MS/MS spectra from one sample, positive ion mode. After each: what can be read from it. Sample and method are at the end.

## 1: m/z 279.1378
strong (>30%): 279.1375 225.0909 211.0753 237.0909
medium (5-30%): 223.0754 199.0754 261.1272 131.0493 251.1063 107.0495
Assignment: The ion is C19H19O2+. Observed at 3.0 min.
Annotated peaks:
279.1375: C19H19O2+ (precursor)
261.1272: C19H17O+ loss of H2O
251.1063: C17H15O2+ loss of C2H4
237.0909: C16H13O2+ loss of C3H6
225.0909: C15H13O2+ loss of C4H6
223.0754: C15H11O2+ loss of C4H8
211.0753: C14H11O2+ loss of C5H8
199.0754: C13H11O2+ loss of C6H8
131.0493: C9H7O+
107.0495: C7H7O+

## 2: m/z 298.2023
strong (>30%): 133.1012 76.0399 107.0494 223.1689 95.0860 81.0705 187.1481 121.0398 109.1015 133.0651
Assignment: The ion is C16H28NO4+. Likely class: Carboxylic acids and derivatives. Observed at 3.0 min.
Annotated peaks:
223.1689: C14H23O2+ loss of C2H5NO2
187.1481: C14H19+
133.1012: C10H13+
133.0651: C9H9O+
109.1015: C8H13+
107.0494: C7H7O+
95.0860: C7H11+
81.0705: C6H9+
76.0399: C2H6NO2+

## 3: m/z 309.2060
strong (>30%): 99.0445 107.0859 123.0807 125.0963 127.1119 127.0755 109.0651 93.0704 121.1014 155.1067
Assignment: The ion is C18H29O4+. Observed at 3.0 min.
Annotated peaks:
155.1067: C9H15O2+
127.1119: C8H15O+
127.0755: C7H11O2+
121.1014: C9H13+
109.0651: C7H9O+
107.0859: C8H11+
99.0445: C5H7O2+
93.0704: C7H9+

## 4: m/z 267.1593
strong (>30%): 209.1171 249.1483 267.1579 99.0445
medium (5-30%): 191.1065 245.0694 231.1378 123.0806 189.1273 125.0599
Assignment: The ion is C15H23O4+. Observed at 2.8 min.
Annotated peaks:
267.1579: C15H23O4+ (precursor)
249.1483: C15H21O3+ loss of H2O
231.1378: C15H19O2+ loss of 2 H2O
209.1171: C12H17O3+ loss of C3H6O
191.1065: C12H15O2+ loss of C3H8O2
189.1273: C13H17O+ loss of C2H6O3
125.0599: C7H9O2+
99.0445: C5H7O2+

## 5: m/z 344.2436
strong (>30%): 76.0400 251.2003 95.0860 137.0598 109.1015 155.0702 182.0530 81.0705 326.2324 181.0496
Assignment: Tentative composition C18H34NO5+. Observed at 3.0 min.
Chance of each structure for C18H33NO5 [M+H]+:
O=C(O)CNC(=O)CCCCCCCCC(=O)CCCCCCO (in silico) 13%
none of these 87%
Annotated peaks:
326.2324: C18H32NO4+ loss of H2O
251.2003: C16H27O2+ loss of C2H7NO3
181.0496: C9H9O4+
155.0702: C8H11O3+
137.0598: C8H9O2+
109.1015: C8H13+
95.0860: C7H11+
81.0705: C6H9+
76.0400: C2H6NO2+

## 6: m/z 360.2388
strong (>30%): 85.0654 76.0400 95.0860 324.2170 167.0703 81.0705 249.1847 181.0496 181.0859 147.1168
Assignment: C18H34NO6+; most likely C18H33NO6 as [M+H]+. No structure assigned. Likely class: Carboxylic acids and derivatives. Observed at 2.7 min.
Annotated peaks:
324.2170: C18H30NO4+ loss of 2 H2O
249.1847: C16H25O2+
181.0859: C10H13O3+
181.0496: C9H9O4+
167.0703: C9H11O3+
147.1168: C11H15+
95.0860: C7H11+
85.0654: C5H9O+
81.0705: C6H9+
76.0400: C2H6NO2+

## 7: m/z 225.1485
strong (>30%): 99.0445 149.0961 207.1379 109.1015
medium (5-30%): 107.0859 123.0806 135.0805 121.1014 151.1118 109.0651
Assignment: C13H21O3+; most likely C13H20O3 as [M+H]+. No structure assigned. Observed at 3.0 min.
Annotated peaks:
207.1379: C13H19O2+ loss of H2O
151.1118: C10H15O+ loss of C3H6O2
149.0961: C10H13O+ loss of C3H8O2
135.0805: C9H11O+ loss of C4H10O2
121.1014: C9H13+
109.1015: C8H13+
109.0651: C7H9O+
107.0859: C8H11+
99.0445: C5H7O2+

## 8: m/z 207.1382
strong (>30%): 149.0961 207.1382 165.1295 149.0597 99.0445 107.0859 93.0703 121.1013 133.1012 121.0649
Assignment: C13H19O2+; most likely C13H18O2 as [M+H]+. No structure assigned. Observed at 2.9 min.
Annotated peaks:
207.1382: C13H19O2+ (precursor)
149.0961: C10H13O+ loss of C3H6O
149.0597: C9H9O2+ loss of C4H10
133.1012: C10H13+ loss of C3H6O2
121.1013: C9H13+ loss of C4H6O2
121.0649: C8H9O+ loss of C5H10O
107.0859: C8H11+
99.0445: C5H7O2+
93.0703: C7H9+

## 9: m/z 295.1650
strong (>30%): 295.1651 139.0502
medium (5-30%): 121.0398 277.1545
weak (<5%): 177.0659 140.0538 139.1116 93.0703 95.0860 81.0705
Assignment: C15H23N2O4+; most likely C15H22N2O4 as [M+H]+. No structure assigned. Observed at 2.7 min.
Annotated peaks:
295.1651: C15H23N2O4+ (precursor)
277.1545: C15H21N2O3+ loss of H2O
177.0659: C9H9N2O2+
139.1116: C9H15O+
139.0502: C6H7N2O2+
121.0398: C6H5N2O+
95.0860: C7H11+
93.0703: C7H9+
81.0705: C6H9+

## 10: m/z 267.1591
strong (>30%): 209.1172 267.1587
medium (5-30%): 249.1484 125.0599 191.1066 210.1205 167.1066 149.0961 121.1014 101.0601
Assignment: The ion is C15H23O4+. Observed at 2.7 min.
Annotated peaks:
267.1587: C15H23O4+ (precursor)
249.1484: C15H21O3+ loss of H2O
209.1172: C12H17O3+ loss of C3H6O
191.1066: C12H15O2+ loss of C3H8O2
167.1066: C10H15O2+
149.0961: C10H13O+
125.0599: C7H9O2+
121.1014: C9H13+
101.0601: C5H9O2+

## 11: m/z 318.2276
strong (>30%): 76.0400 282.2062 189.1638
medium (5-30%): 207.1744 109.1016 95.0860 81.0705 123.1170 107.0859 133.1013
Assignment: C16H32NO5+; most likely C16H31NO5 as [M+H]+. No structure assigned. Likely class: Carboxylic acids and derivatives. Observed at 3.0 min.
Annotated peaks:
282.2062: C16H28NO3+ loss of 2 H2O
207.1744: C14H23O+
189.1638: C14H21+
133.1013: C10H13+
123.1170: C9H15+
109.1016: C8H13+
107.0859: C8H11+
95.0860: C7H11+
81.0705: C6H9+
76.0400: C2H6NO2+

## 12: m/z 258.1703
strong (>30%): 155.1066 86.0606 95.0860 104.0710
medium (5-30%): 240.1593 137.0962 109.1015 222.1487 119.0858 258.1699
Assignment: C13H24NO4+; most likely C13H23NO4 as [M+H]+. No structure assigned. Observed at 3.1 min.
Annotated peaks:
258.1699: C13H24NO4+ (precursor)
240.1593: C13H22NO3+ loss of H2O
222.1487: C13H20NO2+ loss of 2 H2O
155.1066: C9H15O2+
137.0962: C9H13O+
119.0858: C9H11+
109.1015: C8H13+
104.0710: C4H10NO2+
95.0860: C7H11+
86.0606: C4H8NO+

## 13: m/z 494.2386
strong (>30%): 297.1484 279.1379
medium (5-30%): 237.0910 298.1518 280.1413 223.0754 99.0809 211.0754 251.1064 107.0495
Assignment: C25H36NO9+; most likely C25H32O9 as [M+NH4]+. No structure assigned. Observed at 3.0 min.
Annotated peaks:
297.1484: C19H21O3+
251.1064: C17H15O2+
237.0910: C16H13O2+
223.0754: C15H11O2+
211.0754: C14H11O2+
107.0495: C7H7O+
99.0809: C6H11O+

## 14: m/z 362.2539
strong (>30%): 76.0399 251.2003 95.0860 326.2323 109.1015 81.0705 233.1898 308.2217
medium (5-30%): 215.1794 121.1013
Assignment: C18H36NO6+; most likely C18H35NO6 as [M+H]+. No structure assigned. Likely class: Carboxylic acids and derivatives. Observed at 2.8 min.
Chance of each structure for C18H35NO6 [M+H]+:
O=C(O)CNC(=O)CCCCCCCC(O)C(O)CCCCCCO (in silico) 16%
none of these 84%
Annotated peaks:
326.2323: C18H32NO4+ loss of 2 H2O
308.2217: C18H30NO3+ loss of 3 H2O
251.2003: C16H27O2+
233.1898: C16H25O+
215.1794: C16H23+
121.1013: C9H13+
109.1015: C8H13+
95.0860: C7H11+
81.0705: C6H9+
76.0399: C2H6NO2+

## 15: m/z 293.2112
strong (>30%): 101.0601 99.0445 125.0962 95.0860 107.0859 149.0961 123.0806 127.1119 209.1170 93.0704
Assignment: The ion is C18H29O3+. Observed at 3.2 min.
Annotated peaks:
209.1170: C12H17O3+ loss of C6H12
149.0961: C10H13O+
127.1119: C8H15O+
107.0859: C8H11+
101.0601: C5H9O2+
99.0445: C5H7O2+
95.0860: C7H11+
93.0704: C7H9+

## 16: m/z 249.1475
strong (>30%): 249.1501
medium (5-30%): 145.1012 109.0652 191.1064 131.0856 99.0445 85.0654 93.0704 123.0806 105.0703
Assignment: Formula only (level 4): ion C15H21O3+; adduct uncertain. Observed at 3.0 min.
Annotated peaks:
249.1501: C15H21O3+ (precursor)
191.1064: C12H15O2+ loss of C3H6O
145.1012: C11H13+
131.0856: C10H11+
109.0652: C7H9O+
105.0703: C8H9+
99.0445: C5H7O2+
93.0704: C7H9+
85.0654: C5H9O+

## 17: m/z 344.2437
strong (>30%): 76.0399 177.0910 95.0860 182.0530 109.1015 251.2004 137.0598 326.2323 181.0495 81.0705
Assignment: Tentative composition C18H34NO5+. Observed at 2.8 min.
Chance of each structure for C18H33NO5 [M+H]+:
O=C(O)CNC(=O)CCCCCCCCC(=O)CCCCCCO (in silico) 13%
none of these 87%
Annotated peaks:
326.2323: C18H32NO4+ loss of H2O
251.2004: C16H27O2+ loss of C2H7NO3
181.0495: C9H9O4+
177.0910: C11H13O2+
137.0598: C8H9O2+
109.1015: C8H13+
95.0860: C7H11+
81.0705: C6H9+
76.0399: C2H6NO2+

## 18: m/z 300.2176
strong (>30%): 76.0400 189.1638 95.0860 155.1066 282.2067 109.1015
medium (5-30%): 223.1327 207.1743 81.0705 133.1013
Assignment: The ion is C16H30NO4+. Likely class: Carboxylic acids and derivatives. Observed at 3.0 min.
Annotated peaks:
282.2067: C16H28NO3+ loss of H2O
223.1327: C13H19O3+ loss of C3H11NO
207.1743: C14H23O+ loss of C2H7NO3
189.1638: C14H21+
155.1066: C9H15O2+
133.1013: C10H13+
109.1015: C8H13+
95.0860: C7H11+
81.0705: C6H9+
76.0400: C2H6NO2+

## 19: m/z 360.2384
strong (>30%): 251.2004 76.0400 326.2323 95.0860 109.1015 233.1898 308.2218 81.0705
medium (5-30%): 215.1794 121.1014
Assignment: C18H34NO6+; most likely C18H33NO6 as [M+H]+. No structure assigned. Likely class: Carboxylic acids and derivatives. Observed at 3.0 min.
Annotated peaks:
251.2004: C16H27O2+
233.1898: C16H25O+
215.1794: C16H23+
121.1014: C9H13+
109.1015: C8H13+
95.0860: C7H11+
81.0705: C6H9+
76.0400: C2H6NO2+

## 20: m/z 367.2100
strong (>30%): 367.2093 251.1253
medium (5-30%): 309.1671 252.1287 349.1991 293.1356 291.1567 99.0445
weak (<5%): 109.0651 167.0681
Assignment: The ion is C18H32NaO6+. Another ion of the same compound would help confirm this. Observed at 3.0 min.
Annotated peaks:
367.2093: C18H32NaO6+ (precursor)
349.1991: C18H30NaO5+ loss of H2O
309.1671: C15H26NaO5+ loss of C3H6O
293.1356: C14H22NaO5+ loss of C4H10O
291.1567: C15H24NaO4+ loss of C3H8O2
251.1253: C12H20NaO4+
167.0681: C7H12NaO3+
109.0651: C7H9O+
99.0445: C5H7O2+

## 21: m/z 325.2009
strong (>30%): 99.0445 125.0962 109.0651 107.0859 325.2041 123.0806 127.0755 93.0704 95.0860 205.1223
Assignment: No annotation. Observed at 3.1 min.

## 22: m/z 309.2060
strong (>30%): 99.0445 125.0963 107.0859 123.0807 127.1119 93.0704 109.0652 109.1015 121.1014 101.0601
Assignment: The ion is C18H29O4+. Observed at 3.2 min.
Annotated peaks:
127.1119: C8H15O+
121.1014: C9H13+
109.1015: C8H13+
109.0652: C7H9O+
107.0859: C8H11+
101.0601: C5H9O2+
99.0445: C5H7O2+
93.0704: C7H9+

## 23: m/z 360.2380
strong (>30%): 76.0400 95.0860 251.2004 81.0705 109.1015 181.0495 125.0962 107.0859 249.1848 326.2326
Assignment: C18H34NO6+; most likely C18H33NO6 as [M+H]+. No structure assigned. Likely class: Carboxylic acids and derivatives. Observed at 3.2 min.
Annotated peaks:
251.2004: C16H27O2+
249.1848: C16H25O2+
181.0495: C9H9O4+
109.1015: C8H13+
107.0859: C8H11+
95.0860: C7H11+
81.0705: C6H9+
76.0400: C2H6NO2+

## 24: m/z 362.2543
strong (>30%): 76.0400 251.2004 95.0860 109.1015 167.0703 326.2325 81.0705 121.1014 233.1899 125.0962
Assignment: C18H36NO6+; most likely C18H35NO6 as [M+H]+. No structure assigned. Likely class: Carboxylic acids and derivatives. Observed at 3.1 min.
Chance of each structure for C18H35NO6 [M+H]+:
O=C(O)CNC(=O)CCCCCCCC(O)C(O)CCCCCCO (in silico) 16%
none of these 84%
Annotated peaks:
326.2325: C18H32NO4+ loss of 2 H2O
251.2004: C16H27O2+
233.1899: C16H25O+
167.0703: C9H11O3+
121.1014: C9H13+
109.1015: C8H13+
95.0860: C7H11+
81.0705: C6H9+
76.0400: C2H6NO2+

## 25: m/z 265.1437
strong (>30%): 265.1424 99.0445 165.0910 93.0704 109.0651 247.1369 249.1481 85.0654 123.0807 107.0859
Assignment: The ion is C15H21O4+. May be an in-source fragment. Observed at 3.2 min.
Annotated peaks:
265.1424: C15H21O4+ (precursor)
165.0910: C10H13O2+
109.0651: C7H9O+
107.0859: C8H11+
99.0445: C5H7O2+
93.0704: C7H9+
85.0654: C5H9O+

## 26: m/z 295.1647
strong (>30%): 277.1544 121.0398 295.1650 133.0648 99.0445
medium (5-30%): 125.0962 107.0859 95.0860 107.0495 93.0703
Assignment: C15H23N2O4+; most likely C15H22N2O4 as [M+H]+. No structure assigned. Observed at 2.8 min.
Annotated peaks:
295.1650: C15H23N2O4+ (precursor)
277.1544: C15H21N2O3+ loss of H2O
133.0648: C9H9O+
121.0398: C6H5N2O+
107.0859: C8H11+
107.0495: C7H7O+
99.0445: C5H7O2+
95.0860: C7H11+
93.0703: C7H9+

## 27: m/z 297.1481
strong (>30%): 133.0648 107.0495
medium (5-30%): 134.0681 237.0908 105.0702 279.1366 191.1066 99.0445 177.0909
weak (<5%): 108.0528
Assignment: The ion is C19H21O3+. Observed at 2.9 min.
Annotated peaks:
237.0908: C16H13O2+ loss of C3H8O
191.1066: C12H15O2+
177.0909: C11H13O2+
133.0648: C9H9O+
107.0495: C7H7O+
105.0702: C8H9+
99.0445: C5H7O2+

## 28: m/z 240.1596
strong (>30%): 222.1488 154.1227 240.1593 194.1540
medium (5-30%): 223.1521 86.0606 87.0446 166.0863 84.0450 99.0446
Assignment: The ion is C13H22NO3+. Observed at 3.1 min.
Annotated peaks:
240.1593: C13H22NO3+ (precursor)
222.1488: C13H20NO2+ loss of H2O
194.1540: C12H20NO+ loss of CH2O2
166.0863: C9H12NO2+ loss of C4H10O
154.1227: C9H16NO+ loss of C4H6O2
99.0446: C5H7O2+
87.0446: C4H7O2+
86.0606: C4H8NO+
84.0450: C4H6NO+

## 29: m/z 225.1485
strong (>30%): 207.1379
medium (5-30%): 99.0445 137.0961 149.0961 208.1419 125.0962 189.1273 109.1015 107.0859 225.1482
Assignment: The ion is C13H21O3+. Observed at 2.7 min.
Annotated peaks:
225.1482: C13H21O3+ (precursor)
207.1379: C13H19O2+ loss of H2O
189.1273: C13H17O+ loss of 2 H2O
149.0961: C10H13O+ loss of C3H8O2
137.0961: C9H13O+ loss of C4H8O2
109.1015: C8H13+
107.0859: C8H11+
99.0445: C5H7O2+

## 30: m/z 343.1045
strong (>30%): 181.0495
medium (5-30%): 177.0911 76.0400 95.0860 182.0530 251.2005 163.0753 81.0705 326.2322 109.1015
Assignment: The ion is C15H19O9+. Observed at 2.8 min.
Annotated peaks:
181.0495: C9H9O4+
177.0911: C11H13O2+
163.0753: C10H11O2+
109.1015: C8H13+
95.0860: C7H11+
81.0705: C6H9+

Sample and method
Species: Homo sapiens
Instrument: Q Exactive
Preparation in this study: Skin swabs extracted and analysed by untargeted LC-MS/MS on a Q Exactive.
Run details: material: skin swab
Project: MS Person Group 2
Keywords: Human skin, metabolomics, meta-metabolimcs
